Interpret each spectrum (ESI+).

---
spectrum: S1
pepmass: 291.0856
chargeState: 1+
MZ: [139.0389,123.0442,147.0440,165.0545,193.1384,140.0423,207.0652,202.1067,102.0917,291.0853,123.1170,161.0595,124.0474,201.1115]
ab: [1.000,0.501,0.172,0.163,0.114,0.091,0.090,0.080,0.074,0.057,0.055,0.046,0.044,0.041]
epicatechin, C15H14O6, [M+H]+, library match (level 2). SMILES Oc1cc(O)c2c(c1)OC(c1ccc(O)c(O)c1)C(O)C2 Alternative with the same formula: 3`,4,4`,5,7-Pentahydroxyflavan (Oc1cc(O)c2c(c1)OC(c1ccc(O)c(O)c1)CC2O). Retention 1.8 min.
Peak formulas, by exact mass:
- 291.0853: C15H15O6+ precursor
- 207.0652: C11H11O4+ loss of C4H4O2
- 165.0545: C9H9O3+
- 161.0595: C10H9O2+
- 147.0440: C9H7O2+
- 139.0389: C7H7O3+
- 123.0442: C7H7O2+

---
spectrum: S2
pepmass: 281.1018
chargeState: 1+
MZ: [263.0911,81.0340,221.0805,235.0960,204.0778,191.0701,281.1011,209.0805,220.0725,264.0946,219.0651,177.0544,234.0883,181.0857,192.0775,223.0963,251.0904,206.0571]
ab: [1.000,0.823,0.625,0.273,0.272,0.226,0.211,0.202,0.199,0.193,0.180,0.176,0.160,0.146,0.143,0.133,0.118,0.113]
Composition C14H17O6+; not identified further. Confidence 0.99. Retention 1.9 min.
Peak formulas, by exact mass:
- 281.1011: C14H17O6+ precursor
- 263.0911: C14H15O5+ loss of H2O
- 251.0904: C13H15O5+ loss of CH2O
- 235.0960: C13H15O4+ loss of CH2O2
- 234.0883: C13H14O4+•
- 223.0963: C12H15O4+ loss of C2H2O2
- 221.0805: C12H13O4+ loss of C2H4O2
- 220.0725: C12H12O4+•
- 219.0651: C12H11O4+ loss of C2H6O2
- 209.0805: C11H13O4+ loss of C3H4O2
- 206.0571: C11H10O4+•
- 204.0778: C12H12O3+•
- 192.0775: C11H12O3+•
- 191.0701: C11H11O3+ loss of C3H6O3
- 181.0857: C10H13O3+
- 177.0544: C10H9O3+
- 81.0340: C5H5O+

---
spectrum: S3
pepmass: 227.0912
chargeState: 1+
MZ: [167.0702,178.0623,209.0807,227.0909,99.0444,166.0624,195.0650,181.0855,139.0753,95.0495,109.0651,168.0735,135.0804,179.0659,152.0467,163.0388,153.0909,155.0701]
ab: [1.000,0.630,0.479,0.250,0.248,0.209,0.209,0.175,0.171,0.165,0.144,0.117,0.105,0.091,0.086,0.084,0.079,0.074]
Composition C11H15O5+; not identified further. Confidence 1.00. Retention 1.9 min.
Peak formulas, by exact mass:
- 227.0909: C11H15O5+ precursor
- 209.0807: C11H13O4+ loss of H2O
- 195.0650: C10H11O4+ loss of CH4O
- 181.0855: C10H13O3+ loss of CH2O2
- 178.0623: C10H10O3+•
- 167.0702: C9H11O3+ loss of C2H4O2
- 166.0624: C9H10O3+•
- 163.0388: C9H7O3+ loss of C2H8O2
- 155.0701: C8H11O3+ loss of C3H4O2
- 153.0909: C9H13O2+ loss of C2H2O3
- 139.0753: C8H11O2+ loss of C3H4O3
- 135.0804: C9H11O+ loss of C2H4O4
- 109.0651: C7H9O+
- 99.0444: C5H7O2+
- 95.0495: C6H7O+

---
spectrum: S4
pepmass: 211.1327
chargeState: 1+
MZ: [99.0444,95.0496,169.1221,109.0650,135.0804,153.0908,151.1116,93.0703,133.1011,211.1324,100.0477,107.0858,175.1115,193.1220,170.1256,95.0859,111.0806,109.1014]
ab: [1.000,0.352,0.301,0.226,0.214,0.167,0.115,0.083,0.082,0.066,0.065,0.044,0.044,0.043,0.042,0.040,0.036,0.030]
Composition C12H19O3+; not identified further. May be an in-source fragment. Confidence 1.00. Retention 1.9 min.
Peak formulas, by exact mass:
- 211.1324: C12H19O3+ precursor
- 193.1220: C12H17O2+ loss of H2O
- 175.1115: C12H15O+ loss of 2 H2O
- 169.1221: C10H17O2+ loss of C2H2O
- 153.0908: C9H13O2+ loss of C3H6O
- 151.1116: C10H15O+ loss of C2H4O2
- 135.0804: C9H11O+ loss of C3H8O2
- 133.1011: C10H13+ loss of C2H6O3
- 109.0650: C7H9O+
- 107.0858: C8H11+
- 99.0444: C5H7O2+
- 95.0859: C7H11+
- 95.0496: C6H7O+
- 93.0703: C7H9+

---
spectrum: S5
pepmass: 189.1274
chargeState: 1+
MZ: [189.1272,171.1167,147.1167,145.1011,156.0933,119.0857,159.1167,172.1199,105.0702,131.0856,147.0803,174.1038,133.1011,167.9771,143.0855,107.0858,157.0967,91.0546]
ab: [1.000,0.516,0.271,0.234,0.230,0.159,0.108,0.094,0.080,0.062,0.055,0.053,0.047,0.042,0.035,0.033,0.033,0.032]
Composition C13H17O+; not identified further. Confidence 1.00. Retention 1.9 min.
Peak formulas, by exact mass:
- 189.1272: C13H17O+ precursor
- 174.1038: C12H14O+•
- 171.1167: C13H15+ loss of H2O
- 159.1167: C12H15+ loss of CH2O
- 156.0933: C12H12+•
- 147.1167: C11H15+ loss of C2H2O
- 147.0803: C10H11O+ loss of C3H6
- 145.1011: C11H13+ loss of C2H4O
- 143.0855: C11H11+ loss of C2H6O
- 133.1011: C10H13+ loss of C3H4O
- 131.0856: C10H11+ loss of C3H6O
- 119.0857: C9H11+ loss of C4H6O
- 107.0858: C8H11+ loss of C5H6O
- 105.0702: C8H9+ loss of C5H8O
- 91.0546: C7H7+ loss of C6H10O

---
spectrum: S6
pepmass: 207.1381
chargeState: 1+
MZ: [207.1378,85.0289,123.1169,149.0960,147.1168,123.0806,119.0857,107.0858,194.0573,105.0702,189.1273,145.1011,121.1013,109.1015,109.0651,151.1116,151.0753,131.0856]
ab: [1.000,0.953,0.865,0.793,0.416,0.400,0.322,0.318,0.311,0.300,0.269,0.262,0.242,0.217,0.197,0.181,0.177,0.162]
Composition C13H19O2+; not identified further. Confidence 0.99. Retention 1.9 min.
Peak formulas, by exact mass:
- 207.1378: C13H19O2+ precursor
- 189.1273: C13H17O+ loss of H2O
- 151.1116: C10H15O+ loss of C3H4O
- 151.0753: C9H11O2+ loss of C4H8
- 149.0960: C10H13O+ loss of C3H6O
- 147.1168: C11H15+ loss of C2H4O2
- 145.1011: C11H13+ loss of C2H6O2
- 131.0856: C10H11+ loss of C3H8O2
- 123.1169: C9H15+ loss of C4H4O2
- 123.0806: C8H11O+ loss of C5H8O
- 121.1013: C9H13+ loss of C4H6O2
- 119.0857: C9H11+ loss of C4H8O2
- 109.1015: C8H13+ loss of C5H6O2
- 109.0651: C7H9O+ loss of C6H10O
- 107.0858: C8H11+
- 105.0702: C8H9+
- 85.0289: C4H5O2+

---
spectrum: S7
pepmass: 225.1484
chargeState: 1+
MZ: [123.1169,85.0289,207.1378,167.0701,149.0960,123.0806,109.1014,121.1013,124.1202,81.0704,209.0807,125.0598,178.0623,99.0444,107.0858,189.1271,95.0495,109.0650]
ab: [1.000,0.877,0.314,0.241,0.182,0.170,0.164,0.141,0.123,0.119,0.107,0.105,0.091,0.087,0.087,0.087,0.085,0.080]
Composition C13H21O3+; not identified further. Confidence 1.00. Retention 1.9 min.
Peak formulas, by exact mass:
- 207.1378: C13H19O2+ loss of H2O
- 189.1271: C13H17O+ loss of 2 H2O
- 167.0701: C9H11O3+ loss of C4H10
- 149.0960: C10H13O+ loss of C3H8O2
- 125.0598: C7H9O2+
- 123.1169: C9H15+
- 123.0806: C8H11O+
- 121.1013: C9H13+
- 109.1014: C8H13+
- 109.0650: C7H9O+
- 107.0858: C8H11+
- 99.0444: C5H7O2+
- 95.0495: C6H7O+
- 85.0289: C4H5O2+
- 81.0704: C6H9+

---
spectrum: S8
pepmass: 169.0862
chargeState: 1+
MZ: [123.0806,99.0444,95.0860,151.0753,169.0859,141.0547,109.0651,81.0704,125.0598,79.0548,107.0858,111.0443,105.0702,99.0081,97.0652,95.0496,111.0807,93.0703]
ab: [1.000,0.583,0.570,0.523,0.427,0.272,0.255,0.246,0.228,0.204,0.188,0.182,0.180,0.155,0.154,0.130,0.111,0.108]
Composition C9H13O3+; not identified further. Confidence 1.00. Retention 1.9 min.
Peak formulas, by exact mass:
- 169.0859: C9H13O3+ precursor
- 151.0753: C9H11O2+ loss of H2O
- 141.0547: C7H9O3+ loss of C2H4
- 125.0598: C7H9O2+ loss of C2H4O
- 123.0806: C8H11O+ loss of CH2O2
- 111.0807: C7H11O+ loss of C2H2O2
- 111.0443: C6H7O2+ loss of C3H6O
- 109.0651: C7H9O+ loss of C2H4O2
- 107.0858: C8H11+ loss of CH2O3
- 105.0702: C8H9+ loss of CH2O2 + H2O
- 99.0444: C5H7O2+ loss of C4H6O
- 99.0081: C4H3O3+ loss of C5H10
- 97.0652: C6H9O+ loss of C3H4O2
- 95.0860: C7H11+ loss of C2H2O3
- 95.0496: C6H7O+ loss of C3H6O2
- 93.0703: C7H9+ loss of C2H4O3
- 81.0704: C6H9+ loss of C3H4O3
- 79.0548: C6H7+ loss of C3H6O3

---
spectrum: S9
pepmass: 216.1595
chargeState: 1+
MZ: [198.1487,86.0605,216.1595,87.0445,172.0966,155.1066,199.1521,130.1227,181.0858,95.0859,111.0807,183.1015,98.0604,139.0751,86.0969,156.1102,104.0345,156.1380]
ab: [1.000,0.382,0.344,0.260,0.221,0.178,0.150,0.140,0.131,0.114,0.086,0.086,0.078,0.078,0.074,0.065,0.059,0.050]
Ion C11H22NO3+, likely [M+H]+ of C11H21NO3; structure open. Confidence 0.93. Retention 2.0 min.
Peak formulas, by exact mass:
- 216.1595: C11H22NO3+ precursor
- 198.1487: C11H20NO2+ loss of H2O
- 172.0966: C8H14NO3+ loss of C3H8
- 156.1380: C9H18NO+ loss of C2H4O2
- 155.1066: C9H15O2+ loss of C2H7NO
- 139.0751: C8H11O2+ loss of C3H11NO
- 130.1227: C7H16NO+ loss of C4H6O2
- 111.0807: C7H11O+
- 104.0345: C3H6NO3+
- 98.0604: C5H8NO+
- 95.0859: C7H11+
- 87.0445: C4H7O2+
- 86.0969: C5H12N+
- 86.0605: C4H8NO+

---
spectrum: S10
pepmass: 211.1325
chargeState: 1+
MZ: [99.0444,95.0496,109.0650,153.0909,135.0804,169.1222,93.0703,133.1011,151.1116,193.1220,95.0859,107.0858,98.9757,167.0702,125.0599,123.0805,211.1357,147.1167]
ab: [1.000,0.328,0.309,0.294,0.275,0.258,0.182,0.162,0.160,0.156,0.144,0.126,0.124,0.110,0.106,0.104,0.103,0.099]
Composition C12H19O3+; not identified further. May be an in-source fragment. Confidence 1.00. Retention 2.0 min.
Peak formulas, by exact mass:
- 193.1220: C12H17O2+ loss of H2O
- 169.1222: C10H17O2+ loss of C2H2O
- 167.0702: C9H11O3+ loss of C3H8
- 153.0909: C9H13O2+ loss of C3H6O
- 151.1116: C10H15O+ loss of C2H4O2
- 147.1167: C11H15+ loss of CH2O2 + H2O
- 135.0804: C9H11O+ loss of C3H8O2
- 133.1011: C10H13+ loss of C2H6O3
- 125.0599: C7H9O2+ loss of C5H10O
- 123.0805: C8H11O+ loss of C4H8O2
- 109.0650: C7H9O+
- 107.0858: C8H11+
- 99.0444: C5H7O2+
- 95.0859: C7H11+
- 95.0496: C6H7O+
- 93.0703: C7H9+

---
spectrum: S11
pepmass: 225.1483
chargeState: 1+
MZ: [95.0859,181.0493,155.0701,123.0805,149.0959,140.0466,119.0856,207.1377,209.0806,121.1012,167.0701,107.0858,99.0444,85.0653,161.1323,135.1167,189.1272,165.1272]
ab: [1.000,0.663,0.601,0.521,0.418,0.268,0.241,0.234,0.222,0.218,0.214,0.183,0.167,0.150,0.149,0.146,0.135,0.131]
Ion C13H21O3+, likely [M+H]+ of C13H20O3; structure open. Confidence 0.96. Retention 2.0 min.
Peak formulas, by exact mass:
- 207.1377: C13H19O2+ loss of H2O
- 189.1272: C13H17O+ loss of 2 H2O
- 167.0701: C9H11O3+ loss of C4H10
- 165.1272: C11H17O+ loss of C2H4O2
- 161.1323: C12H17+ loss of CH2O2 + H2O
- 155.0701: C8H11O3+ loss of C5H10
- 149.0959: C10H13O+ loss of C3H8O2
- 140.0466: C7H8O3+•
- 135.1167: C10H15+ loss of C3H6O3
- 123.0805: C8H11O+
- 121.1012: C9H13+
- 119.0856: C9H11+
- 107.0858: C8H11+
- 99.0444: C5H7O2+
- 95.0859: C7H11+
- 85.0653: C5H9O+

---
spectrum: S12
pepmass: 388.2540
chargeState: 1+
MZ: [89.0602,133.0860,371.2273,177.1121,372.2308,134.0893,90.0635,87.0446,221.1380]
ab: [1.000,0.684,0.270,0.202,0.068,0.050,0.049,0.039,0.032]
[M+NH4]+ of C16H34O9: Octaethylene glycol, OCCOCCOCCOCCOCCOCCOCCOCCO. Confidence 0.90. Retention 2.1 min.
Chance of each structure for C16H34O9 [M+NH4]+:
- Octaethylene glycol, OCCOCCOCCOCCOCCOCCOCCOCCO: 0.90
- not listed: 0.10
Peak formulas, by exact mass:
- 371.2273: C16H35O9+ loss of NH3
- 177.1121: C8H17O4+
- 133.0860: C6H13O3+
- 89.0602: C4H9O2+

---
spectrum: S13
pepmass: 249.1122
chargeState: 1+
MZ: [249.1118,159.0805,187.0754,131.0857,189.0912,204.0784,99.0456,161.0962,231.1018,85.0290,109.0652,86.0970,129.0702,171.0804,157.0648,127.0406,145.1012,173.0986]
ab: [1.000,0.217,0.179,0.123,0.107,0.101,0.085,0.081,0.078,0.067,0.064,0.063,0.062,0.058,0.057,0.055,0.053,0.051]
The ion is best explained as C14H17O4+. Retention 2.1 min.
Peak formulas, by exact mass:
- 249.1118: C14H17O4+ precursor
- 231.1018: C14H15O3+ loss of H2O
- 204.0784: C12H12O3+•
- 189.0912: C12H13O2+ loss of C2H4O2
- 187.0754: C12H11O2+ loss of C2H6O2
- 171.0804: C12H11O+ loss of C2H6O3
- 161.0962: C11H13O+ loss of C3H4O3
- 159.0805: C11H11O+ loss of C3H6O3
- 157.0648: C11H9O+ loss of C3H8O3
- 145.1012: C11H13+
- 131.0857: C10H11+
- 129.0702: C10H9+
- 109.0652: C7H9O+
- 85.0290: C4H5O2+

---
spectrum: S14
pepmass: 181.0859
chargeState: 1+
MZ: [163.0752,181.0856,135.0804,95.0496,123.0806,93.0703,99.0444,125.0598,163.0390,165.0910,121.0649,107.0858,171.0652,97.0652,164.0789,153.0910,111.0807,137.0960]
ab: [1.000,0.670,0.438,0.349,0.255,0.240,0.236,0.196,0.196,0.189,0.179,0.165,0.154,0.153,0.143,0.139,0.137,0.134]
Composition C10H13O3+; not identified further. Confidence 1.00. Retention 2.1 min.
Peak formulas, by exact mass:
- 181.0856: C10H13O3+ precursor
- 163.0752: C10H11O2+ loss of H2O
- 153.0910: C9H13O2+ loss of CO
- 137.0960: C9H13O+ loss of CO2
- 135.0804: C9H11O+ loss of CH2O2
- 125.0598: C7H9O2+ loss of C3H4O
- 123.0806: C8H11O+ loss of C2H2O2
- 121.0649: C8H9O+ loss of C2H4O2
- 111.0807: C7H11O+ loss of C3H2O2
- 107.0858: C8H11+ loss of C2H2O3
- 99.0444: C5H7O2+ loss of C5H6O
- 97.0652: C6H9O+ loss of C4H4O2
- 95.0496: C6H7O+ loss of C4H6O2
- 93.0703: C7H9+ loss of C3H4O3

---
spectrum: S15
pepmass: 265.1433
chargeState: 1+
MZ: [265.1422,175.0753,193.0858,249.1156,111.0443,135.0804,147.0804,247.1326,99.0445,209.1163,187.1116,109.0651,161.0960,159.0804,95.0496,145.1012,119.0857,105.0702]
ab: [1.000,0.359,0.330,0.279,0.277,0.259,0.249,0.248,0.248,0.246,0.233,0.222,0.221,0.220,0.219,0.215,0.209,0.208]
Composition C15H21O4+; not identified further. Confidence 1.00. Retention 2.1 min.
Peak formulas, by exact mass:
- 265.1422: C15H21O4+ precursor
- 247.1326: C15H19O3+ loss of H2O
- 193.0858: C11H13O3+ loss of C4H8O
- 187.1116: C13H15O+ loss of C2H6O3
- 175.0753: C11H11O2+ loss of C4H10O2
- 161.0960: C11H13O+
- 159.0804: C11H11O+
- 147.0804: C10H11O+
- 145.1012: C11H13+
- 135.0804: C9H11O+
- 119.0857: C9H11+
- 111.0443: C6H7O2+
- 109.0651: C7H9O+
- 105.0702: C8H9+
- 99.0445: C5H7O2+
- 95.0496: C6H7O+

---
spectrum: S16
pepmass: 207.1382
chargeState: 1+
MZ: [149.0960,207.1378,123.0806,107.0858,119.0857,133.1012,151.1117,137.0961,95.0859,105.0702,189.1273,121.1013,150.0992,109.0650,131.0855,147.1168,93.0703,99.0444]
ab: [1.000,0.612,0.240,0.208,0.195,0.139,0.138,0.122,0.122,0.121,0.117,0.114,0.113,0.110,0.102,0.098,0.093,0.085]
Composition C13H19O2+; not identified further. Confidence 1.00. Retention 2.1 min.
Peak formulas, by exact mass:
- 207.1378: C13H19O2+ precursor
- 189.1273: C13H17O+ loss of H2O
- 151.1117: C10H15O+ loss of C3H4O
- 149.0960: C10H13O+ loss of C3H6O
- 147.1168: C11H15+ loss of C2H4O2
- 137.0961: C9H13O+ loss of C4H6O
- 133.1012: C10H13+ loss of C3H6O2
- 131.0855: C10H11+ loss of C3H8O2
- 123.0806: C8H11O+ loss of C5H8O
- 121.1013: C9H13+ loss of C4H6O2
- 119.0857: C9H11+ loss of C4H8O2
- 109.0650: C7H9O+ loss of C6H10O
- 107.0858: C8H11+
- 105.0702: C8H9+
- 99.0444: C5H7O2+
- 95.0859: C7H11+
- 93.0703: C7H9+

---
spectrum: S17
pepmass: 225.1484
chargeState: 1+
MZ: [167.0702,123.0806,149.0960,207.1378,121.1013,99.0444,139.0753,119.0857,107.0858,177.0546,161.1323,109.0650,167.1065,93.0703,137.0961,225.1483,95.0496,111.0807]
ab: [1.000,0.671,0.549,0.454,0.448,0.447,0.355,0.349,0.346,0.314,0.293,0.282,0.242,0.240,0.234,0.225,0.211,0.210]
Composition C13H21O3+; not identified further. Confidence 1.00. Retention 2.1 min.
Peak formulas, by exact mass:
- 225.1483: C13H21O3+ precursor
- 207.1378: C13H19O2+ loss of H2O
- 167.1065: C10H15O2+ loss of C3H6O
- 167.0702: C9H11O3+ loss of C4H10
- 161.1323: C12H17+ loss of CH2O2 + H2O
- 149.0960: C10H13O+ loss of C3H8O2
- 139.0753: C8H11O2+ loss of C5H10O
- 137.0961: C9H13O+ loss of C4H8O2
- 123.0806: C8H11O+
- 121.1013: C9H13+
- 119.0857: C9H11+
- 111.0807: C7H11O+
- 109.0650: C7H9O+
- 107.0858: C8H11+
- 99.0444: C5H7O2+
- 95.0496: C6H7O+
- 93.0703: C7H9+

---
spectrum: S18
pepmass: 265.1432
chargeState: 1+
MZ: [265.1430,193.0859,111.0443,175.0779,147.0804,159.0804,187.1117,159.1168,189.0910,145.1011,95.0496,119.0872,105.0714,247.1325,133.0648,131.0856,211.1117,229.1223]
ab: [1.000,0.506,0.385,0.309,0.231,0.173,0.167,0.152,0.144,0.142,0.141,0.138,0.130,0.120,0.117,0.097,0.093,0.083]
Composition C15H21O4+; not identified further. Confidence 1.00. Retention 2.2 min.
Peak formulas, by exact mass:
- 265.1430: C15H21O4+ precursor
- 247.1325: C15H19O3+ loss of H2O
- 229.1223: C15H17O2+ loss of 2 H2O
- 211.1117: C15H15O+ loss of 3 H2O
- 193.0859: C11H13O3+ loss of C4H8O
- 189.0910: C12H13O2+ loss of C3H8O2
- 187.1117: C13H15O+ loss of C2H6O3
- 159.1168: C12H15+
- 159.0804: C11H11O+
- 147.0804: C10H11O+
- 145.1011: C11H13+
- 133.0648: C9H9O+
- 131.0856: C10H11+
- 111.0443: C6H7O2+
- 95.0496: C6H7O+

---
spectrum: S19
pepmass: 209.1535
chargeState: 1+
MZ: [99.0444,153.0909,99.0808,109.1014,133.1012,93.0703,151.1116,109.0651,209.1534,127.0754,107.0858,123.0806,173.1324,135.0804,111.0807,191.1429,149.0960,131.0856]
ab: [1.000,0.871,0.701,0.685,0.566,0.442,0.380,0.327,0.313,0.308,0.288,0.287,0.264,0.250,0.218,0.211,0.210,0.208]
Composition C13H21O2+; not identified further. Confidence 1.00. Retention 2.2 min.
Peak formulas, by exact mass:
- 209.1534: C13H21O2+ precursor
- 191.1429: C13H19O+ loss of H2O
- 173.1324: C13H17+ loss of 2 H2O
- 153.0909: C9H13O2+ loss of C4H8
- 151.1116: C10H15O+ loss of C3H6O
- 149.0960: C10H13O+ loss of C3H8O
- 135.0804: C9H11O+ loss of C4H10O
- 133.1012: C10H13+ loss of C3H8O2
- 131.0856: C10H11+ loss of C3H10O2
- 127.0754: C7H11O2+ loss of C6H10
- 123.0806: C8H11O+ loss of C5H10O
- 111.0807: C7H11O+ loss of C6H10O
- 109.1014: C8H13+
- 109.0651: C7H9O+
- 107.0858: C8H11+
- 99.0808: C6H11O+
- 99.0444: C5H7O2+
- 93.0703: C7H9+

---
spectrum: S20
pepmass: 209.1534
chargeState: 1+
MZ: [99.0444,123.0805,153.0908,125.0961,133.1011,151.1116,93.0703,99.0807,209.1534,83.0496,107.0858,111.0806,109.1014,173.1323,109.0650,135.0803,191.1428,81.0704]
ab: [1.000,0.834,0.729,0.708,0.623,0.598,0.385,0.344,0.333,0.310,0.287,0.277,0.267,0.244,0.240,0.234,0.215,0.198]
Composition C13H21O2+; not identified further. Confidence 1.00. Retention 2.3 min.
Peak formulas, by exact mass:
- 209.1534: C13H21O2+ precursor
- 191.1428: C13H19O+ loss of H2O
- 173.1323: C13H17+ loss of 2 H2O
- 153.0908: C9H13O2+ loss of C4H8
- 151.1116: C10H15O+ loss of C3H6O
- 135.0803: C9H11O+ loss of C4H10O
- 133.1011: C10H13+ loss of C3H8O2
- 125.0961: C8H13O+ loss of C5H8O
- 123.0805: C8H11O+ loss of C5H10O
- 111.0806: C7H11O+ loss of C6H10O
- 109.1014: C8H13+
- 109.0650: C7H9O+
- 107.0858: C8H11+
- 99.0807: C6H11O+
- 99.0444: C5H7O2+
- 93.0703: C7H9+
- 83.0496: C5H7O+
- 81.0704: C6H9+

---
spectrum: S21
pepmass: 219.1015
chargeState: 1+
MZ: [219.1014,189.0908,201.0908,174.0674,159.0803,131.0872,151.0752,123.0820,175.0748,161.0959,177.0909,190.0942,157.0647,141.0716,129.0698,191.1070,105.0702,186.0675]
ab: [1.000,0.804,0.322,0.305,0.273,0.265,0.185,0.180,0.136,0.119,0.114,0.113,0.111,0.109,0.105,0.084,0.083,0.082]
Composition C13H15O3+; not identified further. Confidence 1.00. Retention 2.3 min.
Peak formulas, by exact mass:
- 219.1014: C13H15O3+ precursor
- 201.0908: C13H13O2+ loss of H2O
- 191.1070: C12H15O2+ loss of CO
- 189.0908: C12H13O2+ loss of CH2O
- 186.0675: C12H10O2+•
- 177.0909: C11H13O2+ loss of C2H2O
- 175.0748: C11H11O2+ loss of C2H4O
- 174.0674: C11H10O2+•
- 161.0959: C11H13O+ loss of C2H2O2
- 159.0803: C11H11O+ loss of C2H4O2
- 157.0647: C11H9O+ loss of C2H6O2
- 151.0752: C9H11O2+ loss of C4H4O
- 129.0698: C10H9+ loss of C3H6O3
- 105.0702: C8H9+

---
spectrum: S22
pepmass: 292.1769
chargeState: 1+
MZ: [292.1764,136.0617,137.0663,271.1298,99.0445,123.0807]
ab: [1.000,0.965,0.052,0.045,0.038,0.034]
Not annotated. Retention 2.4 min.

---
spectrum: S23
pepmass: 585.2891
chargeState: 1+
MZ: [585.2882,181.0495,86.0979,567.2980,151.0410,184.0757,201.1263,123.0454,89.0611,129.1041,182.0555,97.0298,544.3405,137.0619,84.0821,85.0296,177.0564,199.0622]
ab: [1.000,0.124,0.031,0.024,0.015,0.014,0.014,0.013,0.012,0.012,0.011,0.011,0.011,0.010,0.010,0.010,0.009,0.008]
No annotation. Retention 2.4 min.

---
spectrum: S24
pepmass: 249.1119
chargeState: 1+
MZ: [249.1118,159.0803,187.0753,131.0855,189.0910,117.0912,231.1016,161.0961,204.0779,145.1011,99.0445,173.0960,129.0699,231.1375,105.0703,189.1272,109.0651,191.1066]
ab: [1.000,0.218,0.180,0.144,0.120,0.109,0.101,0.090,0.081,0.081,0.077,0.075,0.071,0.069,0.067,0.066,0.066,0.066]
Composition C14H17O4+; not identified further. Confidence 1.00. Retention 2.5 min.
Peak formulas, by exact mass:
- 249.1118: C14H17O4+ precursor
- 231.1016: C14H15O3+ loss of H2O
- 204.0779: C12H12O3+•
- 191.1066: C12H15O2+ loss of C2H2O2
- 189.0910: C12H13O2+ loss of C2H4O2
- 187.0753: C12H11O2+ loss of C2H6O2
- 173.0960: C12H13O+ loss of C2H4O3
- 161.0961: C11H13O+ loss of C3H4O3
- 159.0803: C11H11O+ loss of C3H6O3
- 145.1011: C11H13+
- 131.0855: C10H11+
- 129.0699: C10H9+
- 117.0912: C6H13O2+
- 109.0651: C7H9O+
- 105.0703: C8H9+
- 99.0445: C5H7O2+

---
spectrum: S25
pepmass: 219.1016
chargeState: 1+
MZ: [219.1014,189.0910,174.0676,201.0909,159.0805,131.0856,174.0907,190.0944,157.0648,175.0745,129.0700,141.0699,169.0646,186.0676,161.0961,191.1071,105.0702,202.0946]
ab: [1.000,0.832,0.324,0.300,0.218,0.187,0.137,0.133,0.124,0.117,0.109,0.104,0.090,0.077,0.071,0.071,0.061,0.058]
Composition C13H15O3+; not identified further. Confidence 1.00. Retention 2.5 min.
Peak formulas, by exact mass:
- 219.1014: C13H15O3+ precursor
- 201.0909: C13H13O2+ loss of H2O
- 191.1071: C12H15O2+ loss of CO
- 189.0910: C12H13O2+ loss of CH2O
- 175.0745: C11H11O2+ loss of C2H4O
- 174.0676: C11H10O2+•
- 169.0646: C12H9O+ loss of CH6O2
- 161.0961: C11H13O+ loss of C2H2O2
- 159.0805: C11H11O+ loss of C2H4O2
- 157.0648: C11H9O+ loss of C2H6O2
- 141.0699: C11H9+ loss of C2H6O3
- 131.0856: C10H11+ loss of C3H4O3
- 129.0700: C10H9+ loss of C3H6O3
- 105.0702: C8H9+

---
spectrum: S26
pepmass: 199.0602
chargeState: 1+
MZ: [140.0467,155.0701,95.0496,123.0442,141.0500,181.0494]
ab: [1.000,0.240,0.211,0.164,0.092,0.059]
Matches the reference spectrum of Syringic acid. Formula C9H10O5, ion [M+H]+, structure c1(O)c(OC)cc(C(=O)O)cc1OC. Isomers are not excluded. Compound class: Benzenoids > Benzene and substituted derivatives. Retention 2.5 min.
Peak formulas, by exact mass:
- 181.0494: C9H9O4+ loss of H2O
- 155.0701: C8H11O3+ loss of CO2
- 140.0467: C7H8O3+•
- 123.0442: C7H7O2+ loss of C2H4O3
- 95.0496: C6H7O+

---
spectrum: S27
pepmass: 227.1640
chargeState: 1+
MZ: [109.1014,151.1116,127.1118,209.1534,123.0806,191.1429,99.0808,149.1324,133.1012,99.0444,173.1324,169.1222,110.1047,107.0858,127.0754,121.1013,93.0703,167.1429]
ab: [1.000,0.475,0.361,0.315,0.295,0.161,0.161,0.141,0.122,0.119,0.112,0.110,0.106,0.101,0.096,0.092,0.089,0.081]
Composition C13H23O3+; not identified further. Confidence 1.00. Retention 2.5 min.
Peak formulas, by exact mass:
- 209.1534: C13H21O2+ loss of H2O
- 191.1429: C13H19O+ loss of 2 H2O
- 173.1324: C13H17+ loss of 3 H2O
- 169.1222: C10H17O2+ loss of C3H6O
- 167.1429: C11H19O+ loss of C2H4O2
- 151.1116: C10H15O+ loss of C3H8O2
- 149.1324: C11H17+ loss of C2H6O3
- 133.1012: C10H13+ loss of C3H10O3
- 127.1118: C8H15O+
- 127.0754: C7H11O2+
- 123.0806: C8H11O+
- 121.1013: C9H13+
- 109.1014: C8H13+
- 107.0858: C8H11+
- 99.0808: C6H11O+
- 99.0444: C5H7O2+
- 93.0703: C7H9+

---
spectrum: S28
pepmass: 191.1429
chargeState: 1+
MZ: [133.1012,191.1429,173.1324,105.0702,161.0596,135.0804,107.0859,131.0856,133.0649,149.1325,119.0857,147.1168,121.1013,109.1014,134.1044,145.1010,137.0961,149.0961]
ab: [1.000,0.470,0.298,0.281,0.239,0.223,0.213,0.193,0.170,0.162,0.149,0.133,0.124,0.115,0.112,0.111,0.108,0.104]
Composition C13H19O+; not identified further. Confidence 1.00. Retention 2.5 min.
Peak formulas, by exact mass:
- 191.1429: C13H19O+ precursor
- 173.1324: C13H17+ loss of H2O
- 149.1325: C11H17+ loss of C2H2O
- 149.0961: C10H13O+ loss of C3H6
- 147.1168: C11H15+ loss of C2H4O
- 145.1010: C11H13+ loss of C2H6O
- 137.0961: C9H13O+ loss of C4H6
- 135.0804: C9H11O+ loss of C4H8
- 133.1012: C10H13+ loss of C3H6O
- 133.0649: C9H9O+ loss of C4H10
- 131.0856: C10H11+ loss of C3H8O
- 121.1013: C9H13+ loss of C4H6O
- 119.0857: C9H11+ loss of C4H8O
- 109.1014: C8H13+ loss of C5H6O
- 107.0859: C8H11+ loss of C5H8O
- 105.0702: C8H9+ loss of C5H10O

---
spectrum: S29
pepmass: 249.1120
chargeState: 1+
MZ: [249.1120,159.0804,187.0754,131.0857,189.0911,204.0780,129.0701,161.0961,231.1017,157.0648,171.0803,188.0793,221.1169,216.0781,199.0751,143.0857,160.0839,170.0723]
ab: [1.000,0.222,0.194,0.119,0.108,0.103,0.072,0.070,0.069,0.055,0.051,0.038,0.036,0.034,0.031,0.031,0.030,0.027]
Composition C14H17O4+; not identified further. Confidence 1.00. Retention 2.5 min.
Peak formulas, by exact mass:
- 249.1120: C14H17O4+ precursor
- 231.1017: C14H15O3+ loss of H2O
- 221.1169: C13H17O3+ loss of CO
- 216.0781: C13H12O3+•
- 204.0780: C12H12O3+•
- 199.0751: C13H11O2+ loss of CH6O2
- 189.0911: C12H13O2+ loss of C2H4O2
- 187.0754: C12H11O2+ loss of C2H6O2
- 171.0803: C12H11O+ loss of C2H6O3
- 170.0723: C12H10O+•
- 161.0961: C11H13O+ loss of C3H4O3
- 159.0804: C11H11O+ loss of C3H6O3
- 157.0648: C11H9O+ loss of C3H8O3
- 143.0857: C11H11+
- 131.0857: C10H11+
- 129.0701: C10H9+

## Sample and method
Source given for the study: environmental samples
Mass spectrometer: Q-Exactive
Preparation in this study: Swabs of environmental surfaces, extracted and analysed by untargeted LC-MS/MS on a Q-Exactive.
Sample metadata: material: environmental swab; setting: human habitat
Project: MS Human Habitat Group 2
